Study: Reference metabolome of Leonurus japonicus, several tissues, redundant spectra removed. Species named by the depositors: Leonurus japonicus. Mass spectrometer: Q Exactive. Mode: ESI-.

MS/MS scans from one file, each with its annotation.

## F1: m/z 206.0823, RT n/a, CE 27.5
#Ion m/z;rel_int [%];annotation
58.0298;34;C2H4NO-
70.0298;13;C3H4NO-
72.0093;7;C2H2NO2-
91.0554;22;C7H7- (piece *Cc1ccccc1)
135.0457;4;
147.0453;40;C9H7O2- (piece *C(Cc1ccccc1)C(=O)O)
164.0717;100;C9H10NO2- loss of C2H2O
165.0750;3;
192.0426;2;
206.0823;32;precursor
Assignment: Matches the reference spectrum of N-acetylphenylalanine. Formula C11H13NO3, ion [M-H]-, structure CC(=O)NC(Cc1ccccc1)C(=O)O. Compound class: Organic acids and derivatives / Carboxylic acids and derivatives.

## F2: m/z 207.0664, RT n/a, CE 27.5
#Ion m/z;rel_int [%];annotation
71.0139;70;C3H3O2-
85.0296;52;C4H5O2-
93.0348;19;C6H5O-
105.0711;18;C8H9-
107.0505;31;C7H7O-
123.0454;100;C7H7O2- loss of C4H4O2
133.0661;59;C9H9O- loss of C2H2O3
135.0453;64;C8H7O2- loss of C3H4O2
143.0505;16;C10H7O- loss of CH2O2 + H2O
151.0767;17;C9H11O2- loss of C2O2
161.0610;84;C10H9O2- loss of CH2O2
179.0714;22;C10H11O3- loss of CO
189.0559;22;C11H9O3- loss of H2O
207.0662;30;precursor
Assignment: The ion is C11H11O4-.

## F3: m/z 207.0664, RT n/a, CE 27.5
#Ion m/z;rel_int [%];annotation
93.0347;3;
95.0503;4;
108.0218;2;
121.0296;5;C7H5O2- loss of C4H6O2
123.0088;3;
123.0453;7;C7H7O2- loss of C4H4O2
149.0245;21;C8H5O3- loss of C3H6O
163.0405;2;
177.0193;100;C9H5O4- loss of C2H6
178.0232;3;
191.0353;2;C10H7O4- loss of CH4
192.0429;92;C10H8O4-•
193.0456;3;
207.0663;23;precursor
Assignment: [M-H]-, C11H12O4, COc1cc(C=CC=O)cc(OC)c1O, Sinapaldehyde [level 2] Isomers are not excluded. Class: Benzenoids > Phenols.

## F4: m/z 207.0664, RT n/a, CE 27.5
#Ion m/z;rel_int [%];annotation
105.0346;6;C7H5O-
133.0297;42;C8H5O2- loss of C3H6O2
149.0246;2;C8H5O3- loss of C3H6O
164.0482;3;
177.0194;14;C9H5O4- loss of C2H6
192.0430;100;C10H8O4-•
193.0462;3;
207.0664;15;precursor
Assignment: Methyl ferulate, C11H12O4, [M-H]-, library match (level 2). SMILES COC(=O)C=Cc1ccc(O)c(OC)c1. Compound class: Phenylpropanoids and polyketides > Cinnamic acids and derivatives.

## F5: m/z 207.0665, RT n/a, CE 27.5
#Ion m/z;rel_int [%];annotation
59.0139;2;
109.0660;4;
121.0299;2;C7H5O2- loss of C4H6O2
133.0297;19;C8H5O2- (piece *C=Cc1ccc(O)c(O)c1)
134.0376;20;C8H6O2-•
135.0454;54;C8H7O2- (piece *C=Cc1ccc(O)c(O)c1)
137.0245;8;C7H5O3- loss of C4H6O
139.0402;3;C7H7O3- loss of C4H4O
161.0246;27;C9H5O3- loss of C2H6O
163.1132;3;
178.0276;3;
179.0352;29;C9H7O4- caffeate
207.0664;100;precursor
Assignment: Neutral formula C11H12O4 ([M-H]-); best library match Ethyl caffeate, SMILES CCOC(=O)C=Cc1ccc(O)c(O)c1. Class: Cinnamic acids and derivatives.

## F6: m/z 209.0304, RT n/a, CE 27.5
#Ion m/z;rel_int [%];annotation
57.0345;15;C3H5O-
59.0138;19;C2H3O2- acetate or sugar cross-ring ion
71.0138;25;C3H3O2-
72.9931;5;C2HO3-
75.0088;5;C2H3O3-
85.0295;100;C4H5O2-
87.0088;5;C3H3O3-
89.0245;10;C3H5O3-
111.0089;5;
129.0195;11;C5H5O4- loss of CH4O4
133.0144;8;C4H5O5- (piece *C(O)C(O)C(O)C(=O)O)
147.0303;3;C5H7O5- loss of CH2O3
191.0199;17;C6H7O7- loss of H2O
209.0304;17;precursor
Assignment: Mucic acid, C6H10O8, [M-H]-, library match (level 2). SMILES O=C(O)C(O)C(O)C(O)C(O)C(=O)O Stereochemistry is not determined. Compound class: Organooxygen compounds.

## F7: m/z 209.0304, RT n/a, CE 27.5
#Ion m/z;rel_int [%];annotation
57.0345;14;C3H5O-
59.0138;18;C2H3O2- acetate or sugar cross-ring ion
71.0138;25;C3H3O2-
72.9931;7;C2HO3-
75.0089;5;C2H3O3-
85.0295;100;C4H5O2-
87.0087;3;C3H3O3-
89.0245;10;C3H5O3-
111.0088;4;
129.0196;8;C5H5O4- loss of CH4O4
133.0144;11;C4H5O5- (piece *C(O)C(O)C(O)C(=O)O)
147.0304;3;C5H7O5- loss of CH2O3
191.0198;18;C6H7O7- loss of H2O
209.0304;19;precursor
Assignment: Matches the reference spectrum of Mucic acid. Formula C6H10O8, ion [M-H]-, structure O=C(O)C(O)C(O)C(O)C(O)C(=O)O. Class: Organooxygen compounds.

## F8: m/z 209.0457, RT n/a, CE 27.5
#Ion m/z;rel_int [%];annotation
120.0218;11;C7H4O2-•
121.0297;100;C7H5O2- loss of C3H4O3
147.0454;4;C9H7O2- loss of CH2O3
209.0454;10;precursor
Assignment: Ion C10H9O5-, likely [M-H]- of C10H10O5; structure open. Likely class: Benzene and substituted derivatives.
Structure candidates for C10H10O5 [M-H]-, most likely first: 4-[(2-hydroxyethoxy)carbonyl]benzoic acid, O=C(O)c1ccc(C(=O)OCCO)cc1, p=0.36; 4-ethylperoxycarbonylbenzoic acid, CCOOC(=O)c1ccc(C(=O)O)cc1, p=0.05; other, p=0.59
